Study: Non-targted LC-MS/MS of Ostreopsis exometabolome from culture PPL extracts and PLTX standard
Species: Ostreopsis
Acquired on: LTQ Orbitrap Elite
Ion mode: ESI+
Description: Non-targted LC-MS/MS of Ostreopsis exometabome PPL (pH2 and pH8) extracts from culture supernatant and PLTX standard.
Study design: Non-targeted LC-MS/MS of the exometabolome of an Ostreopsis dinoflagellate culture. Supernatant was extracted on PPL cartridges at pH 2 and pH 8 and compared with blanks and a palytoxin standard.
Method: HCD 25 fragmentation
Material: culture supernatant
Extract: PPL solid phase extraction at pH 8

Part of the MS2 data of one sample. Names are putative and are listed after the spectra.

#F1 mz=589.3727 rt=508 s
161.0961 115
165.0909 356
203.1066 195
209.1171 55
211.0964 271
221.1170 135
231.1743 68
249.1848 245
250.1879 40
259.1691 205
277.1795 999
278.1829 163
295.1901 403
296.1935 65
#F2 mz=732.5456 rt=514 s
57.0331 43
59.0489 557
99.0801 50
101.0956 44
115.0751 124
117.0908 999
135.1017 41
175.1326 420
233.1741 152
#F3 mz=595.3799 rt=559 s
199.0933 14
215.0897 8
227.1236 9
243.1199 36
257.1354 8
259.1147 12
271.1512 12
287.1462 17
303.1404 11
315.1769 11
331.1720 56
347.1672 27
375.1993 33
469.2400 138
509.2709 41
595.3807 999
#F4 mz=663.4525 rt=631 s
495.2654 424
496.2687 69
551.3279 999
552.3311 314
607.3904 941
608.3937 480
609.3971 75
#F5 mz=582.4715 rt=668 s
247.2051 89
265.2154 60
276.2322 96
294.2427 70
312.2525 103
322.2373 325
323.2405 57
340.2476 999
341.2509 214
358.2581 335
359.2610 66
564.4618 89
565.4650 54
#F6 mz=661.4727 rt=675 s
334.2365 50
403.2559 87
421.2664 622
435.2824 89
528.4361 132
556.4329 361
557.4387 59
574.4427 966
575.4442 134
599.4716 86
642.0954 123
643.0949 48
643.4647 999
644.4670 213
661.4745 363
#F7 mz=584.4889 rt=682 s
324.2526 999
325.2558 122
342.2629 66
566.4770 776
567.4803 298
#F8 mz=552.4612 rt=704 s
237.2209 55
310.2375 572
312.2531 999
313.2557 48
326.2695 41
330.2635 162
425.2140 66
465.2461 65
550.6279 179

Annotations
F1 (589.3727): Composition C34H53O8+; not identified further.
Peak formulas, by exact mass: 161.0961 = C11H13O+; 165.0909 = C10H13O2+; 203.1066 = C13H15O2+; 209.1171 = C12H17O3+; 211.0964 = C11H15O4+; 221.1170 = C13H17O3+; 231.1743 = C16H23O+; 249.1848 = C16H25O2+; 259.1691 = C17H23O2+; 277.1795 = C17H25O3+; 295.1901 = C17H27O4+
F2 (732.5456): Best structure, with high confidence: PPG (12), CC(O)COC(C)COC(C)COC(C)COC(C)COC(C)COC(C)COC(C)COC(C)COC(C)COC(C)COC(C)CO (C36H74O13, [M+NH4]+). Likely class: Organooxygen compounds.
Chance of each structure for C36H74O13 [M+NH4]+: 0.93 PPG (12), CC(O)COC(C)COC(C)COC(C)COC(C)COC(C)COC(C)COC(C)COC(C)COC(C)COC(C)COC(C)CO; 0.07 not listed
Peak formulas, by exact mass: 57.0331 = C3H5O+; 59.0489 = C3H7O+; 99.0801 = C6H11O+; 101.0956 = C6H13O+; 115.0751 = C6H11O2+; 117.0908 = C6H13O2+; 135.1017 = C6H15O3+; 175.1326 = C9H19O3+; 233.1741 = C12H25O4+
F3 (595.3799): C31H56NaO9+; most likely C31H56O9 as [M+Na]+. No structure assigned. Likely class: Benzene and substituted derivatives.
Chance of each structure for C31H56O9 [M+Na]+: 0.24 CCCCCCC(C)(C)c1ccc(OCCOCCOCCOCCOCCOCCOCCOCCO)cc1; 0.04 CCC(C)(C)CC(C)(C)c1ccc(OCCOCCOCCOCCOCCOCCOCCOCCO)cc1 (in silico); 0.03 CCC(C)CCC(CC)c1ccc(OCCOCCOCCOCCOCCOCCOCCOCCO)cc1; 0.69 not listed
Peak formulas, by exact mass: 199.0933 = C8H16NaO4+; 215.0897 = C8H16NaO5+; 243.1199 = C10H20NaO5+; 257.1354 = C11H22NaO5+; 259.1147 = C10H20NaO6+; 271.1512 = C12H24NaO5+; 287.1462 = C12H24NaO6+; 303.1404 = C12H24NaO7+; 315.1769 = C14H28NaO6+; 331.1720 = C14H28NaO7+; 347.1672 = C14H28NaO8+; 469.2400 = C22H38NaO9+; 509.2709 = C25H42NaO9+ (loss of C6H14); 595.3807 = precursor
F4 (663.4525): [M+H]+ of Tris(2,4-di-tert-butylphenyl)phosphate (C42H63O4P); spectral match. CC(C)(C)c1ccc(OP(=O)(Oc2ccc(C(C)(C)C)cc2C(C)(C)C)Oc2ccc(C(C)(C)C)cc2C(C)(C)C)c(C(C)(C)C)c1.
Peak formulas, by exact mass: 495.2654 = C30H40O4P+; 551.3279 = C34H48O4P+; 607.3904 = C38H56O4P+ (loss of C4H8)
F5 (582.4715): C34H64NO6+; most likely C34H63NO6 as [M+H]+. No structure assigned. Likely class: Carboxylic acids and derivatives.
Peak formulas, by exact mass: 247.2051 = C17H27O+; 265.2154 = C17H29O2+; 276.2322 = C18H30NO+; 294.2427 = C18H32NO2+; 312.2525 = C18H34NO3+; 322.2373 = C19H32NO3+; 340.2476 = C19H34NO4+; 358.2581 = C19H36NO5+; 564.4618 = C34H62NO5+ (loss of H2O)
F6 (661.4727): C36H66N2NaO7+; most likely C36H66N2O7 as [M+Na]+. No structure assigned.
Chance of each structure for C36H66N2O7 [M+Na]+: 0.53 CC(C)CCCCCCCC=CCCC(=O)OC(CCCCCCCCCCC(C)C)CC(=O)NCC(=O)NC(CO)C(=O)O; 0.13 CCCCCC=CCCCCCCCC(=O)OC(CCCCCCCC)CCCCCCC(=O)NCC(=O)NC(CO)C(=O)O; 0.34 not listed
Peak formulas, by exact mass: 334.2365 = C20H32NO3+; 403.2559 = C21H36N2NaO4+; 421.2664 = C21H38N2NaO5+; 528.4361 = C32H59NNaO3+; 643.4647 = C36H64N2NaO6+ (loss of H2O); 661.4745 = precursor
F7 (584.4889): C34H66NO6+; most likely C34H65NO6 as [M+H]+. No structure assigned.
Peak formulas, by exact mass: 324.2526 = C19H34NO3+; 342.2629 = C19H36NO4+; 566.4770 = C34H64NO5+ (loss of H2O)
F8 (552.4612): C33H62NO5+; most likely C33H61NO5 as [M+H]+. No structure assigned. Likely class: Carboxylic acids and derivatives.
Chance of each structure for C33H61NO5 [M+H]+: 0.18 CC(C)CCCCCCCC=CCCC(=O)OC(CCCCCCCCCCC(C)C)CC(=O)NCC(=O)O; 0.14 2-[8-[(Z)-pentadec-9-enoyl]oxyhexadecanoylamino]acetic acid, CCCCCC=CCCCCCCCC(=O)OC(CCCCCCCC)CCCCCCC(=O)NCC(=O)O; 0.68 not listed
Peak formulas, by exact mass: 237.2209 = C16H29O+; 310.2375 = C18H32NO3+; 312.2531 = C18H34NO3+; 326.2695 = C19H36NO3+; 330.2635 = C18H36NO4+
